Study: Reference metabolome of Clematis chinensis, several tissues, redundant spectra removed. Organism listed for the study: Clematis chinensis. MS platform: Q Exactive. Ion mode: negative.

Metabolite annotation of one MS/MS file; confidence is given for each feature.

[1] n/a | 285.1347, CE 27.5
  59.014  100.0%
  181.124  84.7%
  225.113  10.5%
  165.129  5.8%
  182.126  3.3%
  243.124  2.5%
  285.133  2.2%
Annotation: Composition C14H21O6-; not identified further. Confidence 1.00.
Peak assignments: 59.014 C2H3O2- | 165.129 C11H17O- loss of C3H4O5 | 181.124 C11H17O2- loss of C3H4O4 | 225.113 C12H17O4- loss of C2H4O2 | 285.133 precursor

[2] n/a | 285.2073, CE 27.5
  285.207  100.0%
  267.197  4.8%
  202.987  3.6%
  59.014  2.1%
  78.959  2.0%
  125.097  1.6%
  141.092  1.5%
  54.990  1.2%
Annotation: Composition C16H29O4-; not identified further. Confidence 0.99.
Peak assignments: 59.014 C2H3O2- | 125.097 C8H13O- loss of C8H16O3 | 141.092 C8H13O2- loss of C8H16O2 | 267.197 C16H27O3- loss of H2O | 285.207 precursor

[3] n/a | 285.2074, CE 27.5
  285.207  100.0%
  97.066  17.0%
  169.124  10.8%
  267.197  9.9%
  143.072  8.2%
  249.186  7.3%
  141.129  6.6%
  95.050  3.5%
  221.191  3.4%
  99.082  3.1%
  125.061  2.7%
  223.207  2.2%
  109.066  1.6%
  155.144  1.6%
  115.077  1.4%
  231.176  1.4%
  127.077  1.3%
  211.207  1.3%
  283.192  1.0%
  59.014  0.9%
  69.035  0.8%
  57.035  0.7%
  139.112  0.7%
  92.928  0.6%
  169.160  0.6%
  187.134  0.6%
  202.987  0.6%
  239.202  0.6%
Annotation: Composition C16H29O4-; not identified further. Class: Fatty Acyls. Confidence 1.00.
Peak assignments: 57.035 C3H5O- | 59.014 C2H3O2- | 69.035 C4H5O- | 95.050 C6H7O- loss of C10H22O3 | 97.066 C6H9O- loss of C10H20O3 | 99.082 C6H11O- loss of C10H18O3 | 109.066 C7H9O- loss of C9H20O3 | 115.077 C6H11O2- loss of C10H18O2 | 125.061 C7H9O2- loss of C9H20O2 | 127.077 C7H11O2- loss of C9H18O2 | 139.112 C9H15O- loss of C7H14O3 | 141.129 C9H17O- loss of C7H12O3 | 143.072 C7H11O3- loss of C9H18O | 155.144 C10H19O- loss of C6H10O3 | 169.124 C10H17O2- loss of C6H12O2 | 211.207 C14H27O- loss of C2H2O3 | 221.191 C15H25O- loss of CH2O2 + H2O | 223.207 C15H27O- loss of CH2O3 | 231.176 C16H23O- loss of 3 H2O | 249.186 C16H25O2- loss of 2 H2O | 267.197 C16H27O3- loss of H2O | 285.207 precursor

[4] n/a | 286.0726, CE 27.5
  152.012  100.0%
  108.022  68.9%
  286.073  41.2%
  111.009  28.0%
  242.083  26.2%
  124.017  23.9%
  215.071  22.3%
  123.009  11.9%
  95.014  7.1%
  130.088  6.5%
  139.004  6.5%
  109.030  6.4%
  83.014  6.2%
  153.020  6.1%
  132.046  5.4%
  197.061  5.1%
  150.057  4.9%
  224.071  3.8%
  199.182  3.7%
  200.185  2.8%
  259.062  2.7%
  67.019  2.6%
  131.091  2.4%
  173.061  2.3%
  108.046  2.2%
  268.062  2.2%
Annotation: Ion C15H12NO5-, likely [M-H]- of C15H13NO5; structure open. Confidence 0.79.
Possible structures for C15H13NO5 [M-H]- (probability): (2-amino-2-oxo-1-phenylethyl) 3,4-dihydroxybenzoate, NC(=O)C(OC(=O)c1ccc(O)c(O)c1)c1ccccc1 14% | not listed 86%
Peak assignments: 83.014 C4H3O2- | 95.014 C5H3O2- loss of C10H9NO3 | 108.022 C6H4O2-• | 109.030 C6H5O2- loss of C9H7NO3 | 111.009 C5H3O3- loss of C10H9NO2 | 124.017 C6H4O3-• | 132.046 C8H6NO- loss of C7H6O4 | 150.057 C8H8NO2- loss of C7H4O3 | 152.012 C7H4O4-• | 153.020 C7H5O4- loss of C8H7NO | 197.061 C13H9O2- loss of C2H3NO3 | 215.071 C13H11O3- loss of C2HNO2 | 242.083 C14H12NO3- loss of CO2 | 286.073 precursor

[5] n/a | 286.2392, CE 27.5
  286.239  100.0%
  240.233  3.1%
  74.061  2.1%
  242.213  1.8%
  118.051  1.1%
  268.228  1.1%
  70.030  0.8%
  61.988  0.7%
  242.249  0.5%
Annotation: Composition C16H32NO3-; not identified further. Class: Carboxylic acids and derivatives. Confidence 1.00.
Peak assignments: 70.030 C3H4NO- | 74.061 C3H8NO- | 118.051 C4H8NO3- loss of C12H24 | 240.233 C15H30NO- loss of CH2O2 | 242.213 C14H28NO2- loss of C2H4O | 242.249 C15H32NO- loss of CO2 | 268.228 C16H30NO2- loss of H2O | 286.239 precursor

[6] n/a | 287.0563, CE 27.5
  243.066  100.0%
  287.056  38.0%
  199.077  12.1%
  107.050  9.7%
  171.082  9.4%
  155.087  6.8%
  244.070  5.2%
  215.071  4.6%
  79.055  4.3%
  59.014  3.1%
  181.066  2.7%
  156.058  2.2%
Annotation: Composition C15H11O6-; not identified further. Confidence 1.00.
Peak assignments: 107.050 C7H7O- loss of C8H4O5 | 155.087 C12H11- loss of C3O6 | 171.082 C12H11O- loss of C3O5 | 199.077 C13H11O2- loss of C2O4 | 215.071 C13H11O3- loss of C2O3 | 243.066 C14H11O4- loss of CO2 | 287.056 precursor

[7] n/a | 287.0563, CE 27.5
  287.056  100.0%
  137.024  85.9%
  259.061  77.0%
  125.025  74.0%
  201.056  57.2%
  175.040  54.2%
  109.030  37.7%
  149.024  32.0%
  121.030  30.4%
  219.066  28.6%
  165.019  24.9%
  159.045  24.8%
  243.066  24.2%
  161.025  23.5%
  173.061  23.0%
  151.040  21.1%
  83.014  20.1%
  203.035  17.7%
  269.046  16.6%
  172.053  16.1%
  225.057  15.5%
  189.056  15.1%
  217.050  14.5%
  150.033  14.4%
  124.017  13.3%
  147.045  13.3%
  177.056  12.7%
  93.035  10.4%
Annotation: Composition C15H11O6-; not identified further. Confidence 1.00.
Peak assignments: 83.014 C4H3O2- | 93.035 C6H5O- loss of C9H6O5 | 109.030 C6H5O2- loss of C9H6O4 | 121.030 C7H5O2- loss of C8H6O4 | 124.017 C6H4O3-• | 125.025 C6H5O3- loss of C9H6O3 | 137.024 C7H5O3- loss of C8H6O3 | 147.045 C9H7O2- loss of C6H4O4 | 149.024 C8H5O3- loss of C7H6O3 | 150.033 C8H6O3-• | 151.040 C8H7O3- loss of C7H4O3 | 159.045 C10H7O2- loss of C5H4O4 | 161.025 C9H5O3- loss of C6H6O3 | 165.019 C8H5O4- loss of C7H6O2 | 172.053 C11H8O2-• | 173.061 C11H9O2- loss of C4H2O4 | 175.040 C10H7O3- loss of C5H4O3 | 189.056 C11H9O3- loss of C4H2O3 | 201.056 C12H9O3- loss of C3H2O3 | 203.035 C11H7O4- loss of C4H4O2 | 217.050 C12H9O4- loss of C3H2O2 | 225.057 C14H9O3- loss of CH2O3 | 243.066 C14H11O4- loss of CO2 | 259.061 C14H11O5- loss of CO | 269.046 C15H9O5- loss of H2O | 287.056 precursor

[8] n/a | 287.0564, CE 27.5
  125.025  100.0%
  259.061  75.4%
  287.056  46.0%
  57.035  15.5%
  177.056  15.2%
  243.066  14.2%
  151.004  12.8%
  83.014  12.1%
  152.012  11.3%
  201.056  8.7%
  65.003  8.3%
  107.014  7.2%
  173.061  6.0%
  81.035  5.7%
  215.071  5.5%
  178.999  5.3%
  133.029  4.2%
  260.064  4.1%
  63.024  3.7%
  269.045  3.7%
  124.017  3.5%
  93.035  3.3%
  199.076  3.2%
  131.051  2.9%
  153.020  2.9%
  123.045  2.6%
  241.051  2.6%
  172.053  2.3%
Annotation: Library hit: Dihydrokaempferol; C15H12O6; [M-H]-; O=C1c2c(O)cc(O)cc2OC(c2ccc(O)cc2)C1O. The spectrum does not separate it from Maesopsin (O=C1c2c(O)cc(O)cc2OC1(O)Cc1ccc(O)cc1).
Peak assignments: 57.035 C3H5O- | 63.024 C5H3- | 65.003 C4HO- | 81.035 C5H5O- | 83.014 C4H3O2- | 93.035 C6H5O- loss of C9H6O5 | 123.045 C7H7O2- loss of C8H4O4 | 125.025 C6H5O3- loss of C9H6O3 | 131.051 C9H7O- loss of C6H4O5 | 133.029 C8H5O2- loss of C7H6O4 | 152.012 C7H4O4-• | 153.020 C7H5O4- loss of C8H6O2 | 173.061 C11H9O2- loss of C4H2O4 | 199.076 C13H11O2- loss of C2O4 | 201.056 C12H9O3- loss of C3H2O3 | 215.071 C13H11O3- loss of C2O3 | 241.051 C14H9O4- loss of CH2O2 | 243.066 C14H11O4- loss of CO2 | 259.061 C14H11O5- loss of CO | 269.045 C15H9O5- loss of H2O | 287.056 precursor

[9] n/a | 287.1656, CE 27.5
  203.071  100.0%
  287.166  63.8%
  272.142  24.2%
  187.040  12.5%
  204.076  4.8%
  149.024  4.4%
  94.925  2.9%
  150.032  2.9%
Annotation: Ion C18H23O3-, likely [M-H]- of C18H24O3; structure open. Class: Prenol lipids. Confidence 0.98.
Possible structures for C18H24O3 [M-H]- (probability): COc1c(O)ccc(C=O)c1CC=C(C)CCC=C(C)C 11% | COc1cc(C=O)cc(CC=C(C)CCC=C(C)C)c1O (in silico) 8% | COC1=C(CC=C(C)CCC=C(C)C)C(=O)C=C(C)C1=O 4% | not listed 77%
Peak assignments: 149.024 C8H5O3- loss of C10H18 | 187.040 C11H7O3- loss of C7H16 | 203.071 C12H11O3- loss of C6H12 | 272.142 C17H20O3-• | 287.166 precursor

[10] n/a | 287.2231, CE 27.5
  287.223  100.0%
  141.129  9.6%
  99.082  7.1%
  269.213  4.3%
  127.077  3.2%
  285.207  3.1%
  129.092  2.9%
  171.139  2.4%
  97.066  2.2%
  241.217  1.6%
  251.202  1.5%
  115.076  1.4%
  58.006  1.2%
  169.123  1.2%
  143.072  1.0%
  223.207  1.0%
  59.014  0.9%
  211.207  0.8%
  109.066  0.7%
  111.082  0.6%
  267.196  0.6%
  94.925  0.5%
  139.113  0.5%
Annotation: Composition C16H31O4-; not identified further. Class: Fatty Acyls. Confidence 1.00.
Peak assignments: 59.014 C2H3O2- | 97.066 C6H9O- loss of C10H22O3 | 99.082 C6H11O- loss of C10H20O3 | 109.066 C7H9O- loss of C9H22O3 | 111.082 C7H11O- loss of C9H20O3 | 115.076 C6H11O2- loss of C10H20O2 | 127.077 C7H11O2- loss of C9H20O2 | 129.092 C7H13O2- loss of C9H18O2 | 139.113 C9H15O- loss of C7H16O3 | 141.129 C9H17O- loss of C7H14O3 | 143.072 C7H11O3- loss of C9H20O | 169.123 C10H17O2- loss of C6H14O2 | 171.139 C10H19O2- loss of C6H12O2 | 211.207 C14H27O- loss of C2H4O3 | 223.207 C15H27O- loss of CH2O2 + H2O | 241.217 C15H29O2- loss of CH2O2 | 251.202 C16H27O2- loss of 2 H2O | 269.213 C16H29O3- loss of H2O | 287.223 precursor

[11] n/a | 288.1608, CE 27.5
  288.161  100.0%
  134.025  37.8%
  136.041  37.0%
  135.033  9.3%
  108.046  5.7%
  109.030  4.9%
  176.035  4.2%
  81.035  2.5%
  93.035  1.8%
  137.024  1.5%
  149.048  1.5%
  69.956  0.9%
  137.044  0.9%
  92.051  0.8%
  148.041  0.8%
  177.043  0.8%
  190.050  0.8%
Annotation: Ion C17H22NO3-, likely [M-H]- of C17H23NO3; structure open. Confidence 0.97.
Peak assignments: 81.035 C5H5O- | 93.035 C6H5O- loss of C11H17NO2 | 108.046 C6H6NO- loss of C11H16O2 | 109.030 C6H5O2- loss of C11H17NO | 134.025 C7H4NO2- loss of C10H18O | 135.033 C7H5NO2-• | 136.041 C7H6NO2- loss of C10H16O | 176.035 C9H6NO3- loss of C8H16 | 288.161 precursor

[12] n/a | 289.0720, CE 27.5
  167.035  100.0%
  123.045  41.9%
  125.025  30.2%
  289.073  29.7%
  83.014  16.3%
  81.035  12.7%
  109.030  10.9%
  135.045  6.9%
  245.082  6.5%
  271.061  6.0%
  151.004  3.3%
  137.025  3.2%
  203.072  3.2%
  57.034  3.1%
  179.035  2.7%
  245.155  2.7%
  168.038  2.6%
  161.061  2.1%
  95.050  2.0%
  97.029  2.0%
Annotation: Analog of phloretin (O=C(CCc1ccc(O)cc1)c1c(O)cc(O)cc1O); mass difference +15.9949, +O. That gives C15H14O6 ([M-H]-). Likely change: an extra oxygen (hydroxylated or oxidized form). The link is tentative.
Peak assignments: 57.034 C3H5O- | 81.035 C5H5O- | 83.014 C4H3O2- | 97.029 C5H5O2- loss of C10H8O4 | 109.030 C6H5O2- loss of C9H8O4 | 123.045 C7H7O2- loss of C8H6O4 | 125.025 C6H5O3- loss of C9H8O3 | 135.045 C8H7O2- loss of C7H6O4 | 167.035 C8H7O4- loss of C7H6O2 | 179.035 C9H7O4- loss of C6H6O2 | 203.072 C12H11O3- loss of C3H2O3 | 245.082 C14H13O4- loss of CO2 | 271.061 C15H11O5- loss of H2O | 289.073 precursor

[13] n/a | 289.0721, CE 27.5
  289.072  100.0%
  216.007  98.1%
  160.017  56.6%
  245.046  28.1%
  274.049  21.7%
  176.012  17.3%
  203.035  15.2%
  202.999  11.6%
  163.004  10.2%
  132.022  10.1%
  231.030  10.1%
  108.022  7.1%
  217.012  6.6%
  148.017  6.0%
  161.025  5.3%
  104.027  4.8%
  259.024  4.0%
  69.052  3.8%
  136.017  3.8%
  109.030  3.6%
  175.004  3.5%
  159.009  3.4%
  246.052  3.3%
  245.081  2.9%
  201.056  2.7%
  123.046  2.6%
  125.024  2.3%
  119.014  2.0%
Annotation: Composition C15H13O6-; not identified further. Confidence 1.00.
Peak assignments: 161.025 C9H5O3- loss of C6H8O3 | 203.035 C11H7O4- loss of C4H6O2 | 231.030 C12H7O5- loss of C3H6O | 245.046 C13H9O5- loss of C2H4O | 259.024 C13H7O6- loss of C2H6 | 274.049 C14H10O6-• | 289.072 precursor

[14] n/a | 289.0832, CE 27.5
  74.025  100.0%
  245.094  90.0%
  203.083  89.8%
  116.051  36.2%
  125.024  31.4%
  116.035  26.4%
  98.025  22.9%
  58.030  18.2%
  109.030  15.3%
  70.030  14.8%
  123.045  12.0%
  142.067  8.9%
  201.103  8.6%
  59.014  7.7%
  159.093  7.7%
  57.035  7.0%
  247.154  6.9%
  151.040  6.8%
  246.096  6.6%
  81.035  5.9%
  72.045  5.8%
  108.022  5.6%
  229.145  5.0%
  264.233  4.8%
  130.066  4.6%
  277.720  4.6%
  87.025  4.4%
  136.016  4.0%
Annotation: Ion C14H13N2O5-, likely [M-H]- of C14H14N2O5; structure open. Confidence 0.98.
Possible structures for C14H14N2O5 [M-H]- (probability): Malonyltryptophan, O=C(O)CC(=O)NC(Cc1c[nH]c2ccccc12)C(=O)O 16% | not listed 84%
Peak assignments: 57.035 C3H5O- | 58.030 C2H4NO- | 59.014 C2H3O2- | 70.030 C3H4NO- | 72.045 C3H6NO- | 74.025 C2H4NO2- | 81.035 C5H5O- | 98.025 C4H4NO2- loss of C10H9NO3 | 109.030 C6H5O2- loss of C8H8N2O3 | 116.035 C4H6NO3- loss of C10H7NO2 | 116.051 C8H6N- loss of C6H7NO5 | 123.045 C7H7O2- loss of C7H6N2O3 | 125.024 C6H5O3- loss of C8H8N2O2 | 130.066 C9H8N- loss of C5H5NO5 | 142.067 C10H8N- loss of C4H5NO5 | 151.040 C8H7O3- loss of C6H6N2O2 | 159.093 C10H11N2- loss of C4H2O5 | 201.103 C12H13N2O- loss of C2O4 | 203.083 C11H11N2O2- loss of C3H2O3 | 245.094 C13H13N2O3- loss of CO2

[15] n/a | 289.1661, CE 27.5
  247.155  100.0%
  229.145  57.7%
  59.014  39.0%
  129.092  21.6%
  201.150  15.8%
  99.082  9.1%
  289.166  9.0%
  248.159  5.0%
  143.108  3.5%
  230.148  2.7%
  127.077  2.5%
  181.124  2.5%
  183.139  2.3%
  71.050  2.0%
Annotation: Composition C14H25O6-; not identified further. Confidence 1.00.
Peak assignments: 59.014 C2H3O2- | 99.082 C6H11O- loss of C8H14O5 | 129.092 C7H13O2- loss of C7H12O4 | 201.150 C11H21O3- loss of C3H4O3 | 229.145 C12H21O4- loss of C2H4O2 | 247.155 C12H23O5- loss of C2H2O | 289.166 precursor

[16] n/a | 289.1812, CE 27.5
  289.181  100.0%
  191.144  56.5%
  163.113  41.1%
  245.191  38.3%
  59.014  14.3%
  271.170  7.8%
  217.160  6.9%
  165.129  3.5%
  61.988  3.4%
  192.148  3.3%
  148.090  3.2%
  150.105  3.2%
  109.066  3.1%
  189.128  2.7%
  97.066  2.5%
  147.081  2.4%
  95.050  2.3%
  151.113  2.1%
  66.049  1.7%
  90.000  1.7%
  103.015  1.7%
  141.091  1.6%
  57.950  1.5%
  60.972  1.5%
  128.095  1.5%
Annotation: Ion C18H25O3-, likely [M-H]- of C18H26O3; structure open. Class: Fatty Acyls. Confidence 0.98.
Possible structures for C18H26O3 [M-H]- (probability): CCC=CCC1C(=O)C=CC1=CCCCCCCC(=O)O 11% | CCCCCC=CC=C1C(=O)C=CC1CCCCC(=O)O 8% | not listed 81%
Peak assignments: 59.014 C2H3O2- | 95.050 C6H7O- loss of C12H18O2 | 97.066 C6H9O- loss of C12H16O2 | 109.066 C7H9O- loss of C11H16O2 | 147.081 C10H11O- loss of C8H14O2 | 163.113 C11H15O- loss of C7H10O2 | 165.129 C11H17O- loss of C7H8O2 | 189.128 C13H17O- loss of C5H8O2 | 191.144 C13H19O- loss of C5H6O2 | 217.160 C15H21O- loss of C3H4O2 | 245.191 C17H25O- loss of CO2 | 271.170 C18H23O2- loss of H2O | 289.181 precursor

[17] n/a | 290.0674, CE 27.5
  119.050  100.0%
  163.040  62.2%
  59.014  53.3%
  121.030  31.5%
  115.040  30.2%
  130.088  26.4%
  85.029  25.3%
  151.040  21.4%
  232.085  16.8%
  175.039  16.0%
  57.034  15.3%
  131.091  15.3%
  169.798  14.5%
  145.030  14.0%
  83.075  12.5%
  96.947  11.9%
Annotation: Best ion formula, uncertain: C14H12NO6-. Confidence 0.79.
Peak assignments: 57.034 C3H5O- | 59.014 C2H3O2- | 85.029 C4H5O2- | 115.040 C5H7O3- loss of C9H5NO3 | 119.050 C8H7O- loss of C6H5NO5 | 121.030 C7H5O2- loss of C7H7NO4 | 145.030 C9H5O2- loss of C5H7NO4 | 151.040 C8H7O3- loss of C6H5NO3 | 163.040 C9H7O3- loss of C5H5NO3

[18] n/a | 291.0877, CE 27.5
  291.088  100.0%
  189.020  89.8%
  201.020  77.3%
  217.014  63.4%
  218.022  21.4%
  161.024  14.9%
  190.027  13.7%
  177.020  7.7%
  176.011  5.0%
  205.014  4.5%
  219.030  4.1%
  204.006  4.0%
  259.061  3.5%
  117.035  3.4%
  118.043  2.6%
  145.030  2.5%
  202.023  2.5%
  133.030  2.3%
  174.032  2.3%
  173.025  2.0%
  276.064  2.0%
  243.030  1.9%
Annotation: Ion C15H15O6-, likely [M-H]- of C15H16O6; structure open. Class: Coumarins and derivatives. Confidence 0.99.
Peak assignments: 161.024 C9H5O3- loss of C6H10O3 | 177.020 C9H5O4- loss of C6H10O2 | 190.027 C10H6O4-• | 218.022 C11H6O5-• | 219.030 C11H7O5- loss of C4H8O | 291.088 precursor

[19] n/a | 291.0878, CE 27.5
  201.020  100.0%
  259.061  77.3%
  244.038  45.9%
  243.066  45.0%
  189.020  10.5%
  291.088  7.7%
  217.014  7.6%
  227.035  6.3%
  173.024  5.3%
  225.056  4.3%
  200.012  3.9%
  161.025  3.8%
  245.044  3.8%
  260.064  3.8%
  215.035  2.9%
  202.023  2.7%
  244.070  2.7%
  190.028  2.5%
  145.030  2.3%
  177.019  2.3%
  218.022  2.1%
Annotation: Ion C15H15O6-, likely [M-H]- of C15H16O6; structure open. Confidence 0.99.
Peak assignments: 225.056 C14H9O3- loss of CH6O3 | 227.035 C13H7O4- loss of C2H8O2 | 243.066 C14H11O4- loss of CH4O2 | 244.038 C13H8O5-• | 259.061 C14H11O5- loss of CH4O | 291.088 precursor

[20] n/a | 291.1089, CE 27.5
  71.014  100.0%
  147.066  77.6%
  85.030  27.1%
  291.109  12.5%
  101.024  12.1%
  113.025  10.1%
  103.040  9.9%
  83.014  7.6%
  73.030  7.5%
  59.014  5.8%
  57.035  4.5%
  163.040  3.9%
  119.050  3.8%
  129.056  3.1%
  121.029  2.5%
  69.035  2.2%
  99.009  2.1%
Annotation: Ion C12H19O8-, likely [M-H]- of C12H20O8; structure open. Confidence 0.98.
Peak assignments: 57.035 C3H5O- | 59.014 C2H3O2- | 71.014 C3H3O2- | 73.030 C3H5O2- | 83.014 C4H3O2- | 85.030 C4H5O2- | 101.024 C4H5O3- loss of C8H14O5 | 103.040 C4H7O3- loss of C8H12O5 | 113.025 C5H5O3- loss of C7H14O5 | 147.066 C6H11O4- loss of C6H8O4 | 291.109 precursor

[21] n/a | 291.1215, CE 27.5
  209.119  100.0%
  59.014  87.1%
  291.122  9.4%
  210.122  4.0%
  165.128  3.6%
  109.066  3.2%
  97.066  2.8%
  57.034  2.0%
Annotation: Unassigned.

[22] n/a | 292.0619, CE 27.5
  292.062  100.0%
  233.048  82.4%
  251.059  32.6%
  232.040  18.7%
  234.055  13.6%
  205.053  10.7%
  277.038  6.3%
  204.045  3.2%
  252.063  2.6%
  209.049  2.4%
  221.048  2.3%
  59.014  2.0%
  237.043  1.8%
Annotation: Composition C17H10NO4-; not identified further. Confidence 0.99.
Peak assignments: 251.059 C15H9NO3-• | 292.062 precursor
